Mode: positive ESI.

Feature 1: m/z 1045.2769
147.043 : 370 = C9H7O2+
293.100 : 472 = C15H17O6+
317.064 : 288 = C16H13O7+
377.281 : 111 = C27H37O+
395.293 : 158 = C27H39O2+
413.304 : 123 = C27H41O3+
429.080 : 1000 = C21H17O10+
430.084 : 204
591.131 : 226
849.460 : 117
Composition C48H53O26+; not identified further. Estimated probability 0.99. RT = 5.4 min

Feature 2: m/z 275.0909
83.049 : 193 = C5H7O+ loss of C10H8O4
107.050 : 178 = C7H7O+ loss of C8H8O4
115.054 : 178 = C9H7+ loss of C6H8O5
119.049 : 745 = C8H7O+ loss of C7H8O4
120.052 : 180
123.043 : 254 = C7H7O2+ loss of C8H8O3
147.044 : 1000 = C9H7O2+ loss of C6H8O3
151.040 : 193 = C8H7O3+ loss of C7H8O2
173.059 : 343 = C11H9O2+ loss of C4H6O3
185.012 : 174
Composition C15H15O5+; not identified further. Estimated probability 0.99. RT = 4.7 min

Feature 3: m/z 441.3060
86.097 : 215 = C5H12N+
116.070 : 287 = C5H10NO2+
117.073 : 32
185.164 : 1000 = C10H21N2O+
186.167 : 110
213.159 : 503 = C11H21N2O2+
214.163 : 58
229.154 : 255 = C11H21N2O3+
230.157 : 44
326.244 : 34
C22H41N4O5+; most likely C22H40N4O5 as [M+H]+. No structure assigned. Estimated probability 0.99. RT = 5.2 min

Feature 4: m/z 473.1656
111.045 : 44 = C6H7O2+
119.048 : 52 = C8H7O+
147.044 : 1000 = C9H7O2+
148.047 : 110
169.049 : 26
199.180 : 20
213.092 : 35
220.095 : 21
293.101 : 207 = C15H17O6+ loss of C6H12O6
294.105 : 29
C21H29O12+; most likely C21H28O12 as [M+H]+. No structure assigned. Estimated probability 0.93. RT = 4.7 min.
Ranked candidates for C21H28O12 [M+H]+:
- 0.10 CC1OC(OCC2OC(O)C(O)C(O)C2O)C(O)C(O)C1OC(=O)C=Cc1ccc(O)cc1 (in silico)
- 0.05 CC1OC(OCC2OC(O)C(O)C(O)C2O)C(OC(=O)C=Cc2ccc(O)cc2)C(O)C1O (in silico)
- 0.85 not listed

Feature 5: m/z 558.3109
85.027 : 144 = C4H5O2+
125.096 : 112 = C8H13O+
127.040 : 288 = C6H7O3+
145.049 : 329 = C6H9O4+
163.059 : 88 = C6H11O5+
163.147 : 747 = C12H19+
181.158 : 1000 = C12H21O+
182.160 : 103
199.169 : 905 = C12H23O2+
200.172 : 193
C24H48NO13+; most likely C24H44O13 as [M+NH4]+. No structure assigned. Estimated probability 0.96. RT = 5.6 min

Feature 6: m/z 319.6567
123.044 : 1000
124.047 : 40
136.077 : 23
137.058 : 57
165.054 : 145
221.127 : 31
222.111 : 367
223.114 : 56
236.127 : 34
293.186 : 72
Unassigned. RT = 5.4 min

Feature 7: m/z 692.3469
161.097 : 548 = C11H13O+
187.112 : 294 = C13H15O+
201.125 : 295
215.141 : 254 = C15H19O+
233.154 : 934 = C15H21O2+
269.192 : 369 = C19H25O+
279.171 : 284
287.201 : 386 = C19H27O2+
297.184 : 1000 = C20H25O2+
315.195 : 536 = C20H27O3+
C32H54NO15+; most likely C32H50O15 as [M+NH4]+. No structure assigned. Likely class: Prenol lipids. Estimated probability 0.95. RT = 6.1 min

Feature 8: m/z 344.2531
48.929 : 25
86.097 : 428 = C5H12N+
87.100 : 21
120.075 : 25
132.101 : 73
185.165 : 1000 = C10H21N2O+ loss of C7H13NO3
186.167 : 95
213.159 : 94 = C11H21N2O2+ loss of C6H13NO2
231.169 : 222 = C11H23N2O3+ loss of C6H11NO
232.175 : 25
C17H34N3O4+; most likely C17H33N3O4 as [M+H]+. No structure assigned. Likely class: Polypeptides. Estimated probability 0.97. RT = 5.0 min

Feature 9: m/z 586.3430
85.028 : 143 = C4H5O2+
127.039 : 203 = C6H7O3+
145.050 : 299 = C6H9O4+
171.138 : 99 = C10H19O2+
191.179 : 586 = C14H23+
192.184 : 92
209.190 : 788 = C14H25O+
210.192 : 142
227.200 : 1000 = C14H27O2+
228.202 : 202
C26H52NO13+; most likely C26H48O13 as [M+NH4]+. No structure assigned. Estimated probability 0.98. RT = 6.2 min

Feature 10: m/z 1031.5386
129.055 : 290 = C6H9O3+
147.066 : 639 = C6H11O4+
167.111 : 354
275.107 : 257 = C19H15O2+
397.310 : 493 = C27H41O2+
415.317 : 498 = C27H43O3+
868.494 : 255 = C49H72O13+•
869.489 : 1000 = C45H73O16+ loss of C6H10O5
870.495 : 589 = C45H74O16+•
1031.538 : 314 = C51H83O21+ precursor
Protodioscin, CC(CCC1(O)OC2CC3C4CC=C5CC(OC6OC(CO)C(OC7OC(C)C(O)C(O)C7O)C(O)C6OC6OC(C)C(O)C(O)C6O)CCC5(C)C4CCC3(C)C2C1C)COC1OC(CO)C(O)C(O)C1O or a close isomer (C51H84O22, [M+H-H2O]+). Likely class: Steroids and steroid derivatives. Estimated probability 0.95. RT = 6.0 min.
Ranked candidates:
- 0.28 Protodioscin, CC(CCC1(O)OC2CC3C4CC=C5CC(OC6OC(CO)C(OC7OC(C)C(O)C(O)C7O)C(O)C6OC6OC(C)C(O)C(O)C6O)CCC5(C)C4CCC3(C)C2C1C)COC1OC(CO)C(O)C(O)C1O as [M+H-H2O]+
- 0.13 CC(CCC1(O)OC2CC3C4CC=C5CC(OC6OC(CO)C(OC7OC(C)C(O)C(O)C7OC7OC(C)C(O)C(O)C7O)C(O)C6O)CCC5(C)C4CCC3(C)C2C1C)COC1OC(CO)C(O)C(O)C1O as [M+H-H2O]+
- 0.04 Pseudoprotodioscin, CC1=C(CCC(C)COC2OC(CO)C(O)C(O)C2O)OC2CC3C4CC=C5CC(OC6OC(CO)C(OC7OC(C)C(O)C(O)C7O)C(O)C6OC6OC(C)C(O)C(O)C6O)CCC5(C)C4CCC3(C)C12 as [M+H]+
- 0.04 CC(CCC1(O)OC2CC3C4CC=C5CC(OC6OC(CO)C(O)C(OC7OC(C)C(O)C(O)C7O)C6OC6OC(C)C(O)C(O)C6O)CCC5(C)C4CCC3(C)C2C1C)COC1OC(CO)C(O)C(O)C1O as [M+H-H2O]+
- 0.04 CC(CCC1OC2CC3C4CC=C5CC(OC6OC(CO)C(OC7OC(C)C(O)C(O)C7O)C(O)C6OC6OC(C)C(O)C(O)C6O)CCC5(C)C4CCC3(C)C2C1(C)O)COC1OC(CO)C(O)C(O)C1O as [M+H-H2O]+
- 0.47 not listed

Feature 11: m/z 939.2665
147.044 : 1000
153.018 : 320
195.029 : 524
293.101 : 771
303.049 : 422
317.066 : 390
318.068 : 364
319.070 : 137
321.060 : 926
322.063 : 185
No confident match or formula. RT = 4.9 min

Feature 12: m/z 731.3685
109.030 : 119 = C6H5O2+
127.038 : 182 = C6H7O3+
145.049 : 508 = C6H9O4+
163.059 : 586
191.178 : 302 = C14H23+
209.189 : 281 = C14H25O+
210.192 : 142
227.200 : 1000 = C14H27O2+
228.205 : 139
325.114 : 222 = C12H21O10+
C32H59O18+; most likely C32H58O18 as [M+H]+. No structure assigned. Estimated probability 0.94. RT = 5.9 min

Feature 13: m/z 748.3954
85.029 : 102 = C4H5O2+
127.039 : 149 = C6H7O3+
145.049 : 743 = C6H9O4+
163.059 : 503 = C6H11O5+
164.062 : 92
191.178 : 284 = C14H23+
209.190 : 413 = C14H25O+
227.200 : 1000 = C14H27O2+
228.202 : 193
325.112 : 127 = C12H21O10+
C32H62NO18+; most likely C32H58O18 as [M+NH4]+. No structure assigned. Estimated probability 0.95. RT = 6.2 min

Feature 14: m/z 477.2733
86.100 : 143
113.070 : 183 = C5H9N2O+
120.079 : 113
129.103 : 207
136.074 : 156 = C6H8N4+•
157.097 : 675 = C7H13N2O2+
205.101 : 1000
206.105 : 143
217.137 : 249 = C10H21N2OS+
233.094 : 325 = C9H17N2O3S+
C21H41N4O6S+; most likely C21H40N4O6S as [M+H]+. No structure assigned. Likely class: Carboxylic acids and derivatives. Estimated probability 0.90. RT = 5.3 min

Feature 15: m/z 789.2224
147.043 : 1000 = C9H7O2+
148.047 : 148
167.033 : 416 = C8H7O4+
209.043 : 606 = C10H9O5+
210.046 : 83
293.102 : 492 = C15H17O6+
317.063 : 518 = C16H13O7+
318.068 : 81
335.075 : 463 = C16H15O8+
336.078 : 73
C37H41O19+; most likely C37H40O19 as [M+H]+. No structure assigned. Likely class: Flavonoids. Estimated probability 0.98. RT = 5.0 min

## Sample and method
Species: Solanum tuberosum
MS platform: maXis Impact
Treatment: Microwaved
Flesh color: Purple
Strain: All Blue
Method: C18 reversed-phase, positive polarity, maXis Impact
Material: potato tuber
Dataset: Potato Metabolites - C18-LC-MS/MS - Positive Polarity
